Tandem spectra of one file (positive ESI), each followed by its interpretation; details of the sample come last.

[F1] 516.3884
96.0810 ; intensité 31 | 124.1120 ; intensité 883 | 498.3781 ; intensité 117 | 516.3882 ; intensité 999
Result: Formula C28H53NO7 ([M+H]+), rings plus double bonds: 3. No structure assigned. tR 441 s.
Assigned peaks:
- m/z 516.3882 C28H54NO7+ precursor
- m/z 498.3781 C28H52NO6+
- m/z 124.1120 C8H14N+

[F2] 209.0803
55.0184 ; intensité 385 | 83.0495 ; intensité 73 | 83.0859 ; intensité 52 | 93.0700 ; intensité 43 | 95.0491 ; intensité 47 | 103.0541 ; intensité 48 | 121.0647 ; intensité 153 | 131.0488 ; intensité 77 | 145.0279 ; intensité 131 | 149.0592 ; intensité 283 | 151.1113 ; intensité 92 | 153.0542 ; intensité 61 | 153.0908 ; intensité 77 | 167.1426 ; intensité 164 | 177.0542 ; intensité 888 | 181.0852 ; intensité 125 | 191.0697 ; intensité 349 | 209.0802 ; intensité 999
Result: [M+H]+ of C11H12O4: Sinapaldehyde, COc1cc(C=CC=O)cc(OC)c1O, or an isomer much like it. Estimated probability 0.92. tR 461 s.
Structure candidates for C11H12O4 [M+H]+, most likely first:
- Sinapaldehyde, COc1cc(C=CC=O)cc(OC)c1O (0.37)
- something else (0.63)
Assigned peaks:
- m/z 209.0802 C11H13O4+ precursor
- m/z 191.0697 C11H11O3+
- m/z 181.0852 C10H13O3+
- m/z 177.0542 C10H9O3+
- m/z 153.0908 C9H13O2+
- m/z 153.0542 C8H9O3+
- m/z 149.0592 C9H9O2+
- m/z 145.0279 C9H5O2+
- m/z 131.0488 C9H7O+
- m/z 121.0647 C8H9O+
- m/z 103.0541 C8H7+
- m/z 95.0491 C6H7O+
- m/z 93.0700 C7H9+
- m/z 83.0495 C5H7O+
- m/z 55.0184 C3H3O+

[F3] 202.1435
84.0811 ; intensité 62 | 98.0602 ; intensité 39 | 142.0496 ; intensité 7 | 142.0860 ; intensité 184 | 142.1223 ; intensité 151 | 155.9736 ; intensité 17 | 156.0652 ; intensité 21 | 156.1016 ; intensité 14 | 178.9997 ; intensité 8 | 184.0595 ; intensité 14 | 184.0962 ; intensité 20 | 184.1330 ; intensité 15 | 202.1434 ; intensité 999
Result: Likely formula C10H19NO3 ([M+H]+, ion C10H20NO3+). Estimated probability 0.90. tR 64 s.
Assigned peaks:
- m/z 202.1434 C10H20NO3+ precursor
- m/z 184.1330 C10H18NO2+
- m/z 156.1016 C8H14NO2+
- m/z 142.1223 C8H16NO+
- m/z 142.0860 C7H12NO2+
- m/z 98.0602 C5H8NO+
- m/z 84.0811 C5H10N+

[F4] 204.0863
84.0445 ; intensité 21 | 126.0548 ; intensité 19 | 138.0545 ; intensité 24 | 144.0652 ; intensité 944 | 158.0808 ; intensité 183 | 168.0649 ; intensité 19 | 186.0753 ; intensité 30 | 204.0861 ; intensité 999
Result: Composition C8H14NO5+; not identified further. Estimated probability 1.00. tR 57 s.
Assigned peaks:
- m/z 204.0861 C8H14NO5+ precursor
- m/z 158.0808 C7H12NO3+
- m/z 144.0652 C6H10NO3+

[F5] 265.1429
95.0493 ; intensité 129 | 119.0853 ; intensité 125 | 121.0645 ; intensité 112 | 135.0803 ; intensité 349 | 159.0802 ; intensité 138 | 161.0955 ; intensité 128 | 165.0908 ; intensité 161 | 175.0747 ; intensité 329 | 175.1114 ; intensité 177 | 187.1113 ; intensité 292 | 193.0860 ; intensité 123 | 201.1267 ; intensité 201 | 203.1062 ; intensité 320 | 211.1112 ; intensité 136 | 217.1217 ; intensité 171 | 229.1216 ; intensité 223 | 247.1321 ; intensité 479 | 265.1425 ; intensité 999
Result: Likely formula C15H20O4 ([M+H]+, ion C15H21O4+). Estimated probability 0.83. tR 315 s.
Assigned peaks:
- m/z 265.1425 C15H21O4+ precursor
- m/z 247.1321 C15H19O3+
- m/z 229.1216 C15H17O2+
- m/z 217.1217 C14H17O2+
- m/z 211.1112 C15H15O+
- m/z 203.1062 C13H15O2+
- m/z 201.1267 C14H17O+
- m/z 193.0860 C11H13O3+
- m/z 187.1113 C13H15O+
- m/z 175.1114 C12H15O+
- m/z 175.0747 C11H11O2+
- m/z 165.0908 C10H13O2+
- m/z 161.0955 C11H13O+
- m/z 159.0802 C11H11O+
- m/z 135.0803 C9H11O+
- m/z 121.0645 C8H9O+
- m/z 119.0853 C9H11+
- m/z 95.0493 C6H7O+

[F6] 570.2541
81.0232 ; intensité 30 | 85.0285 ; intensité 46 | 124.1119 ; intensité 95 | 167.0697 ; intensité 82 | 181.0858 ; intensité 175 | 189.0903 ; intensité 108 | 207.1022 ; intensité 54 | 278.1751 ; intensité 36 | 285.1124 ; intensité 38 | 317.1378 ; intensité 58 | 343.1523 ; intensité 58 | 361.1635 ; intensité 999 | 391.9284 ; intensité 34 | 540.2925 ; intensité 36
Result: Composition C27H40NO12+; not identified further. Class: 2-arylbenzofuran flavonoids. Estimated probability 1.00. tR 437 s.
Assigned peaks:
- m/z 361.1635 C20H25O6+
- m/z 317.1378 C18H21O5+
- m/z 207.1022 C12H15O3+
- m/z 189.0903 C12H13O2+
- m/z 181.0858 C10H13O3+
- m/z 167.0697 C9H11O3+
- m/z 85.0285 C4H5O2+

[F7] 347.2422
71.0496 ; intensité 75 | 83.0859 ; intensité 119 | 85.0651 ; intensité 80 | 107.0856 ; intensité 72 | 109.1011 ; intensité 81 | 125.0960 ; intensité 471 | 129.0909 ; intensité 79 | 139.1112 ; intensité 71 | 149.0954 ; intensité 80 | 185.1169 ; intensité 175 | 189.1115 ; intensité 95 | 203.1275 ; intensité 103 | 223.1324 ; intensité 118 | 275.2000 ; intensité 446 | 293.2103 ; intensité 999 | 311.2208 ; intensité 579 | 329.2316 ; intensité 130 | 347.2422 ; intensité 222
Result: Likely formula C18H34O6 ([M+H]+, ion C18H35O6+). Estimated probability 0.99. tR 485 s.
Assigned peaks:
- m/z 347.2422 C18H35O6+ precursor
- m/z 329.2316 C18H33O5+
- m/z 311.2208 C18H31O4+
- m/z 293.2103 C18H29O3+
- m/z 275.2000 C18H27O2+
- m/z 203.1275 C10H19O4+
- m/z 189.1115 C9H17O4+
- m/z 185.1169 C10H17O3+
- m/z 149.0954 C10H13O+
- m/z 139.1112 C9H15O+
- m/z 129.0909 C7H13O2+
- m/z 125.0960 C8H13O+
- m/z 109.1011 C8H13+
- m/z 107.0856 C8H11+
- m/z 85.0651 C5H9O+
- m/z 83.0859 C6H11+
- m/z 71.0496 C4H7O+

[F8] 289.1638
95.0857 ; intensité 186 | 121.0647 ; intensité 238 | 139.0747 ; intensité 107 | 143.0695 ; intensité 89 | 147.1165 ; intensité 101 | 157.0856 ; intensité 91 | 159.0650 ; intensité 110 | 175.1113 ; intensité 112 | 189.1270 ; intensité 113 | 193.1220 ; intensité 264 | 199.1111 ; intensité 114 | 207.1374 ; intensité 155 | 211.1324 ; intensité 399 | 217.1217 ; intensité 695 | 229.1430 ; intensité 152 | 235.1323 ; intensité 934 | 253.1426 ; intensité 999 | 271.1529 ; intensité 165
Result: Likely formula C14H24O6 ([M+H]+, ion C14H25O6+). Estimated probability 0.97. tR 458 s.
Structure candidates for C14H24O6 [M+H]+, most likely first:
- 3,10-dihydroxy-4,9-dimethyldodec-6-enedioic acid, CC(CC=CCC(C)C(O)CC(=O)O)C(O)CC(=O)O (0.30)
- something else (0.70)
Assigned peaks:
- m/z 271.1529 C14H23O5+
- m/z 253.1426 C14H21O4+
- m/z 235.1323 C14H19O3+
- m/z 229.1430 C12H21O4+
- m/z 217.1217 C14H17O2+
- m/z 211.1324 C12H19O3+
- m/z 207.1374 C13H19O2+
- m/z 199.1111 C14H15O+
- m/z 193.1220 C12H17O2+
- m/z 189.1270 C13H17O+
- m/z 175.1113 C12H15O+
- m/z 159.0650 C7H11O4+
- m/z 157.0856 C8H13O3+
- m/z 147.1165 C11H15+
- m/z 143.0695 C7H11O3+
- m/z 139.0747 C8H11O2+
- m/z 121.0647 C8H9O+
- m/z 95.0857 C7H11+

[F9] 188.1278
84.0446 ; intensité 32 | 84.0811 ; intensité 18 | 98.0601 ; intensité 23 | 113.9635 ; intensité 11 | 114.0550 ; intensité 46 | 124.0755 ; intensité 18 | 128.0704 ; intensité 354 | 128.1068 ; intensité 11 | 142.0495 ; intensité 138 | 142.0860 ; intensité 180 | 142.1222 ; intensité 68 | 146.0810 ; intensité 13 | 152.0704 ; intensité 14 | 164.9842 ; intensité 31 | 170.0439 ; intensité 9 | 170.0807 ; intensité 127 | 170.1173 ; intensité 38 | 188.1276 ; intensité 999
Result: Likely formula C9H17NO3 ([M+H]+, ion C9H18NO3+). Class: Carboxylic acids and derivatives. Estimated probability 0.94. tR 62 s.
Structure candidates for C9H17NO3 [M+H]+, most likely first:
- 1-(3-hydroxybutyl)pyrrolidine-2-carboxylic acid, CC(O)CCN1CCCC1C(=O)O (0.18)
- 1-(2-hydroxybutyl)pyrrolidine-2-carboxylic acid, CCC(O)CN1CCCC1C(=O)O (0.16)
- CC(O)C(NC1CCCC1)C(=O)O (0.05)
- something else (0.61)
Assigned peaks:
- m/z 188.1276 C9H18NO3+ precursor
- m/z 170.1173 C9H16NO2+
- m/z 142.1222 C8H16NO+
- m/z 142.0860 C7H12NO2+
- m/z 128.0704 C6H10NO2+
- m/z 124.0755 C7H10NO+
- m/z 114.0550 C5H8NO2+
- m/z 98.0601 C5H8NO+
- m/z 84.0811 C5H10N+
- m/z 84.0446 C4H6NO+

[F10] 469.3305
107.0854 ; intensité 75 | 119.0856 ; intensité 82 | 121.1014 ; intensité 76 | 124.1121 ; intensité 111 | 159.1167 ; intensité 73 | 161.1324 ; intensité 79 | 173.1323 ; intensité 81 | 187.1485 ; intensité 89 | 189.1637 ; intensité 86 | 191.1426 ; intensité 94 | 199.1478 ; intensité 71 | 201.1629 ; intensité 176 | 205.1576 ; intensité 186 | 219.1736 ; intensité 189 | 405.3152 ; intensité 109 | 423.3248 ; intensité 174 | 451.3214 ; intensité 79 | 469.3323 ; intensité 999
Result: Composition C30H45O4+; not identified further. Estimated probability 1.00. tR 482 s.
Assigned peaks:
- m/z 469.3323 C30H45O4+ precursor
- m/z 451.3214 C30H43O3+
- m/z 423.3248 C29H43O2+
- m/z 405.3152 C29H41O+
- m/z 219.1736 C15H23O+
- m/z 205.1576 C14H21O+
- m/z 201.1629 C15H21+
- m/z 199.1478 C15H19+
- m/z 191.1426 C13H19O+
- m/z 189.1637 C14H21+
- m/z 187.1485 C14H19+
- m/z 173.1323 C13H17+
- m/z 161.1324 C12H17+
- m/z 159.1167 C12H15+
- m/z 121.1014 C9H13+
- m/z 119.0856 C9H11+
- m/z 107.0854 C8H11+

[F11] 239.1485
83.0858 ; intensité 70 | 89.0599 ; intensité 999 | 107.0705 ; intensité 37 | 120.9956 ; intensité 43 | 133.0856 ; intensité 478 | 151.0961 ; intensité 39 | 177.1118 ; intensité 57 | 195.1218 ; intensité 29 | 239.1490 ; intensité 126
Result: Composition C10H23O6+; not identified further. Class: Organooxygen compounds. Estimated probability 1.00. tR 111 s.
Assigned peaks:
- m/z 239.1490 C10H23O6+ precursor
- m/z 177.1118 C8H17O4+
- m/z 133.0856 C6H13O3+
- m/z 89.0599 C4H9O2+
- m/z 83.0858 C6H11+

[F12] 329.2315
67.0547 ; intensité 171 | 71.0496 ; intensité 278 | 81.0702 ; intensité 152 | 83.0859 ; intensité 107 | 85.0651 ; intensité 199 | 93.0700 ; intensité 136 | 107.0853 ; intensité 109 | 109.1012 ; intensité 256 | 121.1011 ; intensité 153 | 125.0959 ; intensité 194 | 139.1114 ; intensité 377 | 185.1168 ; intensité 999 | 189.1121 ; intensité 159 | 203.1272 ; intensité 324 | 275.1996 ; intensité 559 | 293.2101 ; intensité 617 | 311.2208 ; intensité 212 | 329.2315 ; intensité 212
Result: Composition C18H33O5+; not identified further. Estimated probability 0.94. tR 482 s.
Assigned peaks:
- m/z 329.2315 C18H33O5+ precursor
- m/z 311.2208 C18H31O4+
- m/z 293.2101 C18H29O3+
- m/z 275.1996 C18H27O2+
- m/z 203.1272 C10H19O4+
- m/z 189.1121 C9H17O4+
- m/z 185.1168 C10H17O3+
- m/z 139.1114 C9H15O+
- m/z 125.0959 C8H13O+
- m/z 121.1011 C9H13+
- m/z 109.1012 C8H13+
- m/z 107.0853 C8H11+
- m/z 93.0700 C7H9+
- m/z 85.0651 C5H9O+
- m/z 83.0859 C6H11+
- m/z 81.0702 C6H9+
- m/z 71.0496 C4H7O+
- m/z 67.0547 C5H7+

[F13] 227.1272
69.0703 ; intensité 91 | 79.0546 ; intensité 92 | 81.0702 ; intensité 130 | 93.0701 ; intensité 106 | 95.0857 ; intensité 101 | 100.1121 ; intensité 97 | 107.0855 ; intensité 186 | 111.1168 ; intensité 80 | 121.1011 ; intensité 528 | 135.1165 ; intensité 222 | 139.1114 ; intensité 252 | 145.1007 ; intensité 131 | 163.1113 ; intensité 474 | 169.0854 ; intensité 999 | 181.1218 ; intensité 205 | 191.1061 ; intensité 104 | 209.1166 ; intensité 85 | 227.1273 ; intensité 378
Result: Likely formula C12H18O4 ([M+H]+, ion C12H19O4+). Estimated probability 0.89. tR 483 s.
Assigned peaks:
- m/z 227.1273 C12H19O4+ precursor
- m/z 209.1166 C12H17O3+
- m/z 191.1061 C12H15O2+
- m/z 181.1218 C11H17O2+
- m/z 169.0854 C9H13O3+
- m/z 163.1113 C11H15O+
- m/z 145.1007 C11H13+
- m/z 139.1114 C9H15O+
- m/z 135.1165 C10H15+
- m/z 121.1011 C9H13+
- m/z 111.1168 C8H15+
- m/z 107.0855 C8H11+
- m/z 95.0857 C7H11+
- m/z 93.0701 C7H9+
- m/z 81.0702 C6H9+
- m/z 79.0546 C6H7+
- m/z 69.0703 C5H9+

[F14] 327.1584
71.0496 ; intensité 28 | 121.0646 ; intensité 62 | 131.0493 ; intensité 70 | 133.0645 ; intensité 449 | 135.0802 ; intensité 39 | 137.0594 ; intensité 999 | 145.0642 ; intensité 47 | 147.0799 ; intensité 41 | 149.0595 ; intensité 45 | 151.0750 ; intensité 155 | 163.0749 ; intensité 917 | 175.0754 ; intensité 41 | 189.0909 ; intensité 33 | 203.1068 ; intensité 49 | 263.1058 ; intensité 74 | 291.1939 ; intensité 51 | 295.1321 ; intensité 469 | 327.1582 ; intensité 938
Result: Composition C20H23O4+; not identified further. Estimated probability 1.00. tR 480 s.
Structure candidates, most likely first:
- Secoisolariciresinol, COc1cc(CC(CO)C(CO)Cc2ccc(O)c(OC)c2)ccc1O as [M+H-2H2O]+ (0.30)
- COc1ccc2c(c1)CC(C1COc3ccc(OC)cc3C1)CO2 as [M+H]+ (0.03)
- something else (0.67)
Assigned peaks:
- m/z 327.1582 C20H23O4+ precursor
- m/z 295.1321 C19H19O3+
- m/z 263.1058 C18H15O2+
- m/z 203.1068 C13H15O2+
- m/z 175.0754 C11H11O2+
- m/z 163.0749 C10H11O2+
- m/z 151.0750 C9H11O2+
- m/z 149.0595 C9H9O2+
- m/z 147.0799 C10H11O+
- m/z 145.0642 C10H9O+
- m/z 137.0594 C8H9O2+
- m/z 133.0645 C9H9O+
- m/z 131.0493 C9H7O+
- m/z 121.0646 C8H9O+

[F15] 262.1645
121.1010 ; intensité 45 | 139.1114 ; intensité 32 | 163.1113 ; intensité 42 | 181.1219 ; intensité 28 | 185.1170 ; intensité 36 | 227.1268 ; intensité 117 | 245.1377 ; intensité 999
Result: Likely formula C12H20O5 ([M+NH4]+, ion C12H24NO5+). Estimated probability 0.95. tR 477 s.
Assigned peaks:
- m/z 245.1377 C12H21O5+
- m/z 227.1268 C12H19O4+
- m/z 163.1113 C11H15O+
- m/z 121.1010 C9H13+

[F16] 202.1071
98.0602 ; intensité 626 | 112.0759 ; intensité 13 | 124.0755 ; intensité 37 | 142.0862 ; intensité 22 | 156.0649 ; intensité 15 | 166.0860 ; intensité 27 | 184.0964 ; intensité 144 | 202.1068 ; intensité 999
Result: Composition C9H16NO4+; not identified further. Estimated probability 0.98. tR 81 s.
Assigned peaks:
- m/z 202.1068 C9H16NO4+ precursor
- m/z 184.0964 C9H14NO3+
- m/z 166.0860 C9H12NO2+
- m/z 124.0755 C7H10NO+
- m/z 98.0602 C5H8NO+

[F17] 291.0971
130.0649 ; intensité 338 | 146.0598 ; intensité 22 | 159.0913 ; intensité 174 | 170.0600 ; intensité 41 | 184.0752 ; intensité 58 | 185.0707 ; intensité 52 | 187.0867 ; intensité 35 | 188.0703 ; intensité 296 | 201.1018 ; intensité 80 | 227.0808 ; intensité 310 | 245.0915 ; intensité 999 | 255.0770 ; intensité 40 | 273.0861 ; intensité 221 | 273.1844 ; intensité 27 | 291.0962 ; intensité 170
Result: [M+H]+ of C14H14N2O5. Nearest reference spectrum Malonyltryptophan, O=C(O)CC(=O)NC(Cc1c[nH]c2ccccc12)C(=O)O; the fit is partial, so an isomer is as likely. (Organic acids and derivatives > Carboxylic acids and derivatives). tR 414 s.
Assigned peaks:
- m/z 291.0962 C14H15N2O5+ precursor
- m/z 273.0861 C14H13N2O4+
- m/z 255.0770 C14H11N2O3+
- m/z 245.0915 C13H13N2O3+
- m/z 227.0808 C13H11N2O2+
- m/z 201.1018 C12H13N2O+
- m/z 188.0703 C11H10NO2+
- m/z 159.0913 C10H11N2+
- m/z 130.0649 C9H8N+

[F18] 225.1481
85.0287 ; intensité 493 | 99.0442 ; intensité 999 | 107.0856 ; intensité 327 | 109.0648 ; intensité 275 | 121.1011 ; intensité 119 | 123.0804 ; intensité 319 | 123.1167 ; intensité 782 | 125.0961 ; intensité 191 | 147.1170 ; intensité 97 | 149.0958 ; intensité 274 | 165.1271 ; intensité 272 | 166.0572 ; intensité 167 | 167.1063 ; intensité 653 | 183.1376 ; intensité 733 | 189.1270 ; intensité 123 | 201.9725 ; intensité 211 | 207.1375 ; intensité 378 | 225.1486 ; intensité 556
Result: Composition C13H21O3+; not identified further. Estimated probability 1.00. tR 315 s.
Assigned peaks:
- m/z 225.1486 C13H21O3+ precursor
- m/z 207.1375 C13H19O2+
- m/z 189.1270 C13H17O+
- m/z 183.1376 C11H19O2+
- m/z 167.1063 C10H15O2+
- m/z 165.1271 C11H17O+
- m/z 149.0958 C10H13O+
- m/z 147.1170 C11H15+
- m/z 125.0961 C8H13O+
- m/z 123.1167 C9H15+
- m/z 123.0804 C8H11O+
- m/z 121.1011 C9H13+
- m/z 109.0648 C7H9O+
- m/z 107.0856 C8H11+
- m/z 99.0442 C5H7O2+
- m/z 85.0287 C4H5O2+

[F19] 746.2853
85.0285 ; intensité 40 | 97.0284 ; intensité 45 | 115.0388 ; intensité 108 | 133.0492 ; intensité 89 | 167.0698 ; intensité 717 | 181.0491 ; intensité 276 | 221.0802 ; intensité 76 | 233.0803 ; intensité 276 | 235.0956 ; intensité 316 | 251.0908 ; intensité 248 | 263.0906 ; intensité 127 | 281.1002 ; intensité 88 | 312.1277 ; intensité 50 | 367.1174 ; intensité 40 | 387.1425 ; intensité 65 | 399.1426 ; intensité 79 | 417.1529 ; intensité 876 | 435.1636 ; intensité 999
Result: Likely formula C33H44O18 ([M+NH4]+, ion C33H48NO18+). Class: Lignan glycosides. Estimated probability 0.88. tR 393 s.
Structure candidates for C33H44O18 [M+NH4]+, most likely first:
- COc1cc(C(=O)C2COC(c3cc(OC)c(OC4OC(CO)C(O)C(O)C4OC4OCC(O)(CO)C4O)c(OC)c3)C2CO)cc(OC)c1O (0.22)
- something else (0.78)
Assigned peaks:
- m/z 435.1636 C22H27O9+
- m/z 417.1529 C22H25O8+
- m/z 399.1426 C22H23O7+
- m/z 387.1425 C21H23O7+
- m/z 367.1174 C21H19O6+
- m/z 312.1277 C11H22NO9+
- m/z 263.0906 C14H15O5+
- m/z 251.0908 C13H15O5+
- m/z 235.0956 C13H15O4+
- m/z 233.0803 C13H13O4+
- m/z 221.0802 C12H13O4+
- m/z 181.0491 C9H9O4+
- m/z 167.0698 C9H11O3+
- m/z 133.0492 C5H9O4+
- m/z 115.0388 C5H7O3+
- m/z 97.0284 C5H5O2+
- m/z 85.0285 C4H5O2+

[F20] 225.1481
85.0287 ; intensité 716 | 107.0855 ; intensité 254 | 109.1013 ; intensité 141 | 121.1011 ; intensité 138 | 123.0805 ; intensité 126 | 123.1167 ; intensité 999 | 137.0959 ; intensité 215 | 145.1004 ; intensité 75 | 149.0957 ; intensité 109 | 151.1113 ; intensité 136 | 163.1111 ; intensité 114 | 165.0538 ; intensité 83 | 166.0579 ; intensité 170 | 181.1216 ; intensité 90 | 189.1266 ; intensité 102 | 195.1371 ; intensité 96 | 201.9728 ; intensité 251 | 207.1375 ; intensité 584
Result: Composition C13H21O3+; not identified further. Estimated probability 1.00. tR 380 s.
Assigned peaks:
- m/z 207.1375 C13H19O2+
- m/z 195.1371 C12H19O2+
- m/z 189.1266 C13H17O+
- m/z 181.1216 C11H17O2+
- m/z 163.1111 C11H15O+
- m/z 151.1113 C10H15O+
- m/z 149.0957 C10H13O+
- m/z 145.1004 C11H13+
- m/z 137.0959 C9H13O+
- m/z 123.1167 C9H15+
- m/z 123.0805 C8H11O+
- m/z 121.1011 C9H13+
- m/z 109.1013 C8H13+
- m/z 107.0855 C8H11+
- m/z 85.0287 C4H5O2+

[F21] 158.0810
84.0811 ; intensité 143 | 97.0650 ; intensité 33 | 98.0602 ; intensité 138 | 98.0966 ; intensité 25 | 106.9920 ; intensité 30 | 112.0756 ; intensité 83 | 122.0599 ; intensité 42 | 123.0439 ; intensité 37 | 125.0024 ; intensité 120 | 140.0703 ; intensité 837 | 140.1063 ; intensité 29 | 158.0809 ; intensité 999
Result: Composition C7H12NO3+; not identified further. Estimated probability 1.00. tR 62 s.
Structure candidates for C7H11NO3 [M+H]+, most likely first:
- 3-(5-oxopyrrolidin-2-yl)propanoic acid, O=C(O)CCC1CCC(=O)N1 (0.28)
- 2-methyl-6-oxopiperidine-3-carboxylic acid, CC1NC(=O)CCC1C(=O)O (0.04)
- something else (0.68)
Assigned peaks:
- m/z 158.0809 C7H12NO3+ precursor
- m/z 140.0703 C7H10NO2+
- m/z 123.0439 C7H7O2+
- m/z 122.0599 C7H8NO+
- m/z 112.0756 C6H10NO+
- m/z 98.0602 C5H8NO+
- m/z 84.0811 C5H10N+

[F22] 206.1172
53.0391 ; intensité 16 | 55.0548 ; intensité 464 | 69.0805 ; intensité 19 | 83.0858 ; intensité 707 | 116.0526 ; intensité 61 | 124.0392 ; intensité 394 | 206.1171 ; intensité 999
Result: Composition C12H16NO2+; not identified further. Estimated probability 0.94. tR 199 s.
Assigned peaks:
- m/z 206.1171 C12H16NO2+ precursor
- m/z 124.0392 C6H6NO2+
- m/z 83.0858 C6H11+
- m/z 55.0548 C4H7+

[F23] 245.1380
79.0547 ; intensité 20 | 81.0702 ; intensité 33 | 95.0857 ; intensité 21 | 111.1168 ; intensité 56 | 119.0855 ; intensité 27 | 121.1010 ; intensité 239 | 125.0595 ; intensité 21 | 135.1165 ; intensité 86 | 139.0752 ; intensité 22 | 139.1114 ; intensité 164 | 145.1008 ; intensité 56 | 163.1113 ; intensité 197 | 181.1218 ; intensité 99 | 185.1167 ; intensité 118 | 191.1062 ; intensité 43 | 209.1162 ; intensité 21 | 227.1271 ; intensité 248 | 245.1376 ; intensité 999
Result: Composition C12H21O5+; not identified further. Estimated probability 1.00. tR 477 s.
Assigned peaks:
- m/z 245.1376 C12H21O5+ precursor
- m/z 227.1271 C12H19O4+
- m/z 209.1162 C12H17O3+
- m/z 191.1062 C12H15O2+
- m/z 185.1167 C10H17O3+
- m/z 181.1218 C11H17O2+
- m/z 163.1113 C11H15O+
- m/z 145.1008 C11H13+
- m/z 139.1114 C9H15O+
- m/z 139.0752 C8H11O2+
- m/z 135.1165 C10H15+
- m/z 125.0595 C7H9O2+
- m/z 121.1010 C9H13+
- m/z 119.0855 C9H11+
- m/z 111.1168 C8H15+
- m/z 95.0857 C7H11+
- m/z 81.0702 C6H9+
- m/z 79.0547 C6H7+

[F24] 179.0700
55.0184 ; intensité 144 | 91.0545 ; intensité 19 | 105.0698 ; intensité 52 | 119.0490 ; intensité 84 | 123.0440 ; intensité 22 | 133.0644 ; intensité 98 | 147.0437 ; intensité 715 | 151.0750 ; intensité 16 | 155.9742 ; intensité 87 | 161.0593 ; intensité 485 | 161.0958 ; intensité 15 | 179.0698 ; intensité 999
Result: Putatively Coniferyl aldehyde (C10H10O3, [M+H]+): COc1cc(C=CC=O)ccc1O. tR 457 s.
Assigned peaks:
- m/z 179.0698 C10H11O3+ precursor
- m/z 161.0593 C10H9O2+
- m/z 151.0750 C9H11O2+
- m/z 147.0437 C9H7O2+ coumaroyl acylium
- m/z 133.0644 C9H9O+
- m/z 123.0440 C7H7O2+ (*c1ccc(O)c(OC)c1)
- m/z 119.0490 C8H7O+
- m/z 105.0698 C8H9+
- m/z 91.0545 C7H7+ benzyl/tropylium
- m/z 55.0184 C3H3O+

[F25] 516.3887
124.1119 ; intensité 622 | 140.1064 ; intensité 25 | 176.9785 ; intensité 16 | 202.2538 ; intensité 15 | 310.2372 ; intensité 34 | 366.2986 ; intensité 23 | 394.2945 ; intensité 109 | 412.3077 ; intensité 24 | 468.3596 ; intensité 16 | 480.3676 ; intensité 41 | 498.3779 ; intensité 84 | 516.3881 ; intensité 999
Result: Ion C28H54NO7+; neutral C28H53NO7, RDBE 3; structure open. tR 478 s.
Assigned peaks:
- m/z 516.3881 C28H54NO7+ precursor
- m/z 498.3779 C28H52NO6+
- m/z 480.3676 C28H50NO5+
- m/z 310.2372 C18H32NO3+
- m/z 124.1119 C8H14N+

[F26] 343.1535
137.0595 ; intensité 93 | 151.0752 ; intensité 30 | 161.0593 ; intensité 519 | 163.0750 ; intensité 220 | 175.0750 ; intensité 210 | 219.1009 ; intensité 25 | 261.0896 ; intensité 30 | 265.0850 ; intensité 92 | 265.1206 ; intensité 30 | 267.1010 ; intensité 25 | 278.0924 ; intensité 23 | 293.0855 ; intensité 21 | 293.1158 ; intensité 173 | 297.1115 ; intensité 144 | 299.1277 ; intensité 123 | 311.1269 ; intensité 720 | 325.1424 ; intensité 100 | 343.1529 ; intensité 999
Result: Composition C20H23O5+; not identified further. Estimated probability 1.00. tR 451 s.
Assigned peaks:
- m/z 343.1529 C20H23O5+ precursor
- m/z 325.1424 C20H21O4+
- m/z 311.1269 C19H19O4+
- m/z 299.1277 C18H19O4+
- m/z 297.1115 C18H17O4+
- m/z 265.0850 C17H13O3+
- m/z 175.0750 C11H11O2+
- m/z 163.0750 C10H11O2+
- m/z 161.0593 C10H9O2+
- m/z 151.0752 C9H11O2+
- m/z 137.0595 C8H9O2+

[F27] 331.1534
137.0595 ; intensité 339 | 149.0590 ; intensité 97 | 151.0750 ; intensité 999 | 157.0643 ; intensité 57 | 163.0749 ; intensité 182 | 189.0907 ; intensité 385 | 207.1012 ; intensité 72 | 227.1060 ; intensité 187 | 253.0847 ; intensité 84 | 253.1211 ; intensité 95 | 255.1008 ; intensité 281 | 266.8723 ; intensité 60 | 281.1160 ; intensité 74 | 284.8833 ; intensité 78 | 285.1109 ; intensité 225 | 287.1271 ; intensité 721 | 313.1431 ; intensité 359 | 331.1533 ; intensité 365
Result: Composition C19H23O5+; not identified further. Estimated probability 1.00. tR 420 s.
Structure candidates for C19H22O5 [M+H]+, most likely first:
- Tetrahydrosappanone A Trimethyl Ether, COc1ccc2c(c1)OCC(Cc1ccc(OC)c(OC)c1)C2O (0.08)
- COc1cc(C2Cc3cc(CCCO)cc(OC)c3O2)ccc1O (in silico) (0.07)
- Fragransol B, COc1cc(C2Oc3c(OC)cc(CCO)cc3C2C)ccc1O (0.04)
- something else (0.81)
Assigned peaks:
- m/z 331.1533 C19H23O5+ precursor
- m/z 313.1431 C19H21O4+
- m/z 287.1271 C17H19O4+
- m/z 285.1109 C17H17O4+
- m/z 281.1160 C18H17O3+
- m/z 255.1008 C16H15O3+
- m/z 253.1211 C17H17O2+
- m/z 227.1060 C15H15O2+
- m/z 207.1012 C12H15O3+
- m/z 189.0907 C12H13O2+
- m/z 163.0749 C10H11O2+
- m/z 157.0643 C11H9O+
- m/z 151.0750 C9H11O2+
- m/z 149.0590 C9H9O2+
- m/z 137.0595 C8H9O2+

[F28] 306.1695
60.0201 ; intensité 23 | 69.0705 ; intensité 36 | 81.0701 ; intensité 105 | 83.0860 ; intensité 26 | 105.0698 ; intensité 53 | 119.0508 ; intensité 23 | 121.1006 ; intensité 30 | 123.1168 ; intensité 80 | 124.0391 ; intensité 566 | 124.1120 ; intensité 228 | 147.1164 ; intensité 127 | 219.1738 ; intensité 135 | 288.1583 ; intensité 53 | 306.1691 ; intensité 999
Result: Likely formula C17H23NO4 ([M+H]+, ion C17H24NO4+). Estimated probability 0.71. tR 452 s.
Assigned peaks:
- m/z 306.1691 C17H24NO4+ precursor
- m/z 288.1583 C17H22NO3+
- m/z 219.1738 C15H23O+
- m/z 147.1164 C11H15+
- m/z 124.1120 C8H14N+
- m/z 124.0391 C6H6NO2+
- m/z 123.1168 C9H15+
- m/z 121.1006 C9H13+
- m/z 105.0698 C8H9+
- m/z 83.0860 C6H11+
- m/z 81.0701 C6H9+
- m/z 69.0705 C5H9+

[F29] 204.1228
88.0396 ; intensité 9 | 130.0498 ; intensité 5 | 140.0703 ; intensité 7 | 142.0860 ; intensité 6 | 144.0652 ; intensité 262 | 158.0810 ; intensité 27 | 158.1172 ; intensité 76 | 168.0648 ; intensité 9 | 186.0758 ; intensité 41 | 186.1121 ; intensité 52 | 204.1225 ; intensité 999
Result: Composition C9H18NO4+; not identified further. Class: Carboxylic acids and derivatives. Estimated probability 1.00. tR 64 s.
Assigned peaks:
- m/z 204.1225 C9H18NO4+ precursor
- m/z 186.1121 C9H16NO3+
- m/z 158.1172 C8H16NO2+
- m/z 158.0810 C7H12NO3+
- m/z 144.0652 C6H10NO3+

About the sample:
Organism: Solanum argenteum
Acquired on: Q Exactive Plus
Preparation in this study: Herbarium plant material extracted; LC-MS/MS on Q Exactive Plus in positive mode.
Method: positive mode, Q Exactive Plus
Material: herbarium plant specimen
Study: RFA Herbarium Solanum samples 2018
Keywords: Solanum, Herbarium
